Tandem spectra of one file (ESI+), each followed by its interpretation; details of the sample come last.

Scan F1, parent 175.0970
84.045 15
85.048 17
87.044 12 C4H7O2+ (loss of C4H8O2)
89.024 100 C3H5O3+ (loss of C5H10O)
97.065 9 C6H9O+ (loss of C2H6O3)
113.023 68 C5H5O3+ (loss of C3H10O)
115.075 13 C6H11O2+ (loss of C2H4O2)
131.034 20 C5H7O4+ (loss of C3H8)
133.050 13 C5H9O4+ (loss of C3H6)
139.076 13 C8H11O2+ (loss of 2 H2O)
Annotation: Ion C8H15O4+, likely [M+H]+ of C8H14O4; structure open. Confidence 0.89. RT = 29 s

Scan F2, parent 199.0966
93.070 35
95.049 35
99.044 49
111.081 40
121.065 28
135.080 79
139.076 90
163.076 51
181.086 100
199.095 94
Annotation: Unknown. RT = 33 s

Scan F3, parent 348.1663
85.029 11 C4H5O2+
88.076 7
151.075 100 C9H11O2+
169.086 5 C9H13O3+
186.112 6 C9H16NO3+
210.170 6
Annotation: Composition C15H26NO8+; not identified further. Class: Organooxygen compounds. Confidence 1.00. RT = 43 s

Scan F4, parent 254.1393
110.060 5 C6H8NO+
112.076 4 C6H10NO+
120.081 9 C8H10N+
139.099 10
163.100 4
164.107 6 C10H14NO+ (loss of C3H6O3)
208.134 100 C12H18NO2+ (loss of CH2O2)
236.129 6 C13H18NO3+ (loss of H2O)
254.139 57 C13H20NO4+ precursor
Annotation: Ion C13H20NO4+, likely [M+H]+ of C13H19NO4; structure open. Class: Carboxylic acids and derivatives. Confidence 0.96. RT = 48 s.
Structure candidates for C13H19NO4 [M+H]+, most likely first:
0.39 2-[bis(2-hydroxyethyl)amino]-3-phenylpropanoic acid, O=C(O)C(Cc1ccccc1)N(CCO)CCO
0.61 something else

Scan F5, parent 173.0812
83.050 17 C5H7O+ (loss of C3H6O3)
99.044 30 C5H7O2+ (loss of C3H6O2)
101.060 24 C5H9O2+ (loss of C3H4O2)
111.044 42 C6H7O2+ (loss of C2H6O2)
113.060 27 C6H9O2+ (loss of C2H4O2)
129.055 17 C6H9O3+ (loss of C2H4O)
131.086 16
145.102 16
155.071 38 C8H11O3+ (loss of H2O)
173.081 100 C8H13O4+ precursor
Annotation: Composition C8H13O4+; not identified further. Confidence 1.00. RT = 77 s

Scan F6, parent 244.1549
86.060 100 C4H8NO+
105.070 9 C8H9+
125.096 17
143.107 41 C8H15O2+
168.139 12 C10H18NO+ (loss of C2H4O3)
181.050 9
182.053 83
226.144 9 C12H20NO3+ (loss of H2O)
226.180 11
229.110 38
Annotation: Composition C12H22NO4+; not identified further. Another ion of the same compound would help confirm this. Confidence 0.90. RT = 126 s

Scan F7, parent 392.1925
104.107 5
107.049 17 C7H7O+
135.081 11
149.024 6 C8H5O3+
163.076 51 C10H11O2+
167.071 100 C9H11O3+
184.074 7
195.102 42 C11H15O3+
213.112 66 C11H17O4+
Annotation: Composition C17H30NO9+; not identified further. Class: Organooxygen compounds. Confidence 1.00. RT = 129 s

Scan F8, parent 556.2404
147.044 7
167.071 31 C9H11O3+
175.076 42 C11H11O2+
181.086 37
193.086 7
271.097 8 C16H15O4+
301.108 16 C17H17O5+
303.123 7 C17H19O5+
329.139 21 C19H21O5+
347.150 100 C19H23O6+
Annotation: Level 3: related to the [M+NH4]+ ion of a known compound, COc1ccc(C2Oc3c(OC)cc(CCCO)cc3C2COC2OC(CO)C(O)C(O)C2O)cc1OC, with +O -CH2 (+1.9793 Da). 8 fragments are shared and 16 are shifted. That gives C26H34O12 ([M+NH4]+). Treat the relationship as a lead only. RT = 148 s

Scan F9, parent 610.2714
85.029 31 C4H5O2+
87.044 34 C4H7O2+
97.029 70 C5H5O2+
107.049 45 C7H7O+
115.039 100 C5H7O3+
133.050 75 C5H9O4+
149.060 37 C9H9O2+
173.096 22 C12H13O+
229.071 38 C10H13O6+
265.092 27 C10H17O8+
Annotation: Ion C26H44NO15+, likely [M+NH4]+ of C26H40O15; structure open. Confidence 1.00. RT = 154 s

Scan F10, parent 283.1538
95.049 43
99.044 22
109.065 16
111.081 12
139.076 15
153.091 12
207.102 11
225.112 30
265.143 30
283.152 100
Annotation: No confident match or formula. RT = 162 s

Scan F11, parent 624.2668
109.065 13 C7H9O+
133.029 9 C8H5O2+
137.060 50 C8H9O2+
165.055 56 C9H9O3+
167.071 10 C9H11O3+
197.081 100 C10H13O4+
209.081 5 C11H13O4+
319.118 13 C17H19O6+
331.119 14 C18H19O6+
Annotation: Ion C30H42NO13+, likely [M+NH4]+ of C30H38O13; structure open. Class: Dibenzylbutane lignans. Confidence 0.99. RT = 170 s

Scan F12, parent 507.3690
81.070 100 C6H9+
93.070 76 C7H9+
95.086 83 C7H11+
105.070 64 C8H9+
107.086 79 C8H11+
119.086 73 C9H11+
121.101 68
125.096 65
277.216 65 C18H29O2+
489.359 59 C30H49O5+ (loss of H2O)
Annotation: Composition C30H51O6+; not identified further. Confidence 0.96. RT = 250 s

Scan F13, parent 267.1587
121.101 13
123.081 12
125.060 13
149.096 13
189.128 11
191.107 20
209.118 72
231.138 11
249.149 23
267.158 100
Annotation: Unassigned. RT = 253 s

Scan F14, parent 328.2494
79.055 26 C6H7+
81.070 28 C6H9+
91.055 30 C7H7+
93.070 100 C7H9+
95.049 27 C6H7O+
95.086 45 C7H11+
107.086 54 C8H11+
109.102 38 C8H13+
119.086 31 C9H11+
125.096 39
Annotation: Composition C18H34NO4+; not identified further. Confidence 1.00. RT = 299 s

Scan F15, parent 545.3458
81.070 12 C6H9+
95.086 12 C7H11+
107.086 13 C8H11+
121.101 10
125.096 12
147.117 11
159.117 13 C12H15+
219.138 11 C14H19O2+
527.336 14 C30H48NaO6+ (loss of H2O)
545.347 100 C30H50NaO7+ precursor
Annotation: Ion C30H50NaO7+, likely [M+Na]+ of C30H50O7; structure open. Confidence 0.92. RT = 346 s

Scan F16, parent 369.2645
79.054 28 C6H7+
81.070 44 C6H9+
93.070 44 C7H9+
95.049 30 C6H7O+
95.086 85 C7H11+
107.086 35 C8H11+
109.101 51 C8H13+
151.112 42 C10H15O+
277.217 100 C18H29O2+ (loss of C3H8O3)
351.254 41
Annotation: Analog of MG 18:3; mass difference +15.9949, +O. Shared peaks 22, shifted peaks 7. So [M+H]+ of C21H36O5. Treat the relationship as a lead only. RT = 348 s

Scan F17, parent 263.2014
81.070 87 C6H9+
93.070 64 C7H9+
95.086 100 C7H11+
107.086 54 C8H11+
109.065 89 C7H9O+
109.101 59 C8H13+
121.101 71
133.065 46 C9H9O+
165.091 60 C10H13O2+ (loss of C7H14)
263.201 85 C17H27O2+ precursor
Annotation: Level 3: related to the [M+H]+ ion of b-Caryophyllene oxide, C=C1CCC2OC2(C)CCC2C1CC2(C)C, with +C2H2O (+42.0106 Da). 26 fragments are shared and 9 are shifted. So [M+H]+ of C17H26O2. The scaffold is a hypothesis. RT = 349 s

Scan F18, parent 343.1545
81.070 57 C6H9+
93.070 57 C7H9+
95.086 100 C7H11+
107.086 56 C8H11+
109.101 50 C8H13+
121.101 89
145.101 40
159.117 45 C12H15+
173.133 39 C13H17+
315.217 53
Annotation: Composition C20H23O5+; not identified further. Confidence 0.95. RT = 357 s

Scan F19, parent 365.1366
81.070 9 C6H9+
93.070 8 C7H9+
95.086 10 C7H11+
107.086 8 C8H11+
109.065 6 C7H9O+
109.101 9 C8H13+
119.085 6 C9H11+
133.102 6
347.259 8
365.137 100 C20H22NaO5+ precursor
Annotation: Composition C20H22NaO5+; not identified further. Another ion of the same compound would help confirm this. Confidence 0.93. RT = 358 s

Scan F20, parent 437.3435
81.070 53 C6H9+
93.070 65 C7H9+
95.086 72 C7H11+
107.086 66 C8H11+
109.101 82 C8H13+
121.101 52
135.117 69 C10H15+
163.112 79 C11H15O+
227.128 70
437.342 100 C30H45O2+ precursor
Annotation: Composition C30H45O2+; not identified further. Confidence 1.00. RT = 361 s

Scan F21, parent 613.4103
81.070 67 C6H9+
93.070 55 C7H9+
95.086 80 C7H11+
107.086 94 C8H11+
109.101 85 C8H13+
119.086 56 C9H11+
127.112 100 C8H15O+
407.294 56 C28H39O2+
595.402 94 C37H55O6+ (loss of H2O)
613.415 100 C37H57O7+ precursor
Annotation: Composition C37H57O7+; not identified further. Confidence 0.99. RT = 378 s

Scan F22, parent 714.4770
81.070 30 C6H9+
93.070 28 C7H9+
95.086 47 C7H11+
97.101 46 C7H13+
107.086 36 C8H11+
109.101 28 C8H13+
125.096 64
189.112 42 C9H17O4+
227.128 38 C12H19O4+
293.211 100 C18H29O3+
Annotation: Ion C38H68NO11+, likely [M+NH4]+ of C38H64O11; structure open. Confidence 0.91. RT = 401 s

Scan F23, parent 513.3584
81.070 24 C6H9+
93.070 22 C7H9+
95.086 33 C7H11+
107.086 36 C8H11+
109.101 23 C8H13+
119.086 22 C9H11+
121.101 23
133.102 22
147.117 17
513.360 100 C32H49O5+ precursor
Annotation: Precursor ion composition C32H49O5+; no structure assigned. RT = 410 s

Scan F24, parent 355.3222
81.070 89 C6H9+
83.086 67 C6H11+
95.086 100 C7H11+
97.101 62 C7H13+
109.101 62 C8H13+
119.086 57 C9H11+
121.101 48
133.101 52
273.258 55 C20H33+ (loss of C2H10O3)
291.270 57 C20H35O+ (loss of C2H8O2)
Annotation: Composition C22H43O3+; not identified further. Confidence 0.99. RT = 427 s

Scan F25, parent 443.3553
81.070 67 C6H9+
95.086 73 C7H11+
107.086 64 C8H11+
145.102 60
185.133 59 C14H17+
197.133 56 C15H17+
199.149 72 C15H19+
239.180 100 C18H23+
379.337 79 C28H43+ (loss of CH2O2 + H2O)
425.341 85 C29H45O2+ (loss of H2O)
Annotation: Composition C29H47O3+; not identified further. Confidence 0.93. RT = 430 s

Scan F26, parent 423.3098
81.070 80 C6H9+
93.070 32 C7H9+
95.086 66 C7H11+
107.086 36 C8H11+
109.065 84 C7H9O+
109.101 42 C8H13+
121.101 43
135.117 36 C10H15+
183.138 100 C11H19O2+
279.233 39 C18H31O2+
Annotation: Level 4: C25H42O5 | [M+H]+. RT = 440 s

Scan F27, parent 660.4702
97.101 57 C7H13+
107.086 28 C8H11+
125.096 80
171.102 21 C9H15O3+
189.112 62 C9H17O4+
227.128 100 C12H19O4+
397.222 43
415.234 25 C21H35O8+
455.337 47 C26H47O6+
625.433 26 C35H61O9+ (loss of H2O + NH3)
Annotation: Ion C35H66NO10+, likely [M+NH4]+ of C35H62O10; structure open. Confidence 0.96. RT = 462 s

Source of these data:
Mass spectrometer: Q Exactive
Study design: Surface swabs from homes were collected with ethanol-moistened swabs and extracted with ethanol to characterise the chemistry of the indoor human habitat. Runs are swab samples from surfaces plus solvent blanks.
Run type: blank
Title: Homechem LCMS data
Tags: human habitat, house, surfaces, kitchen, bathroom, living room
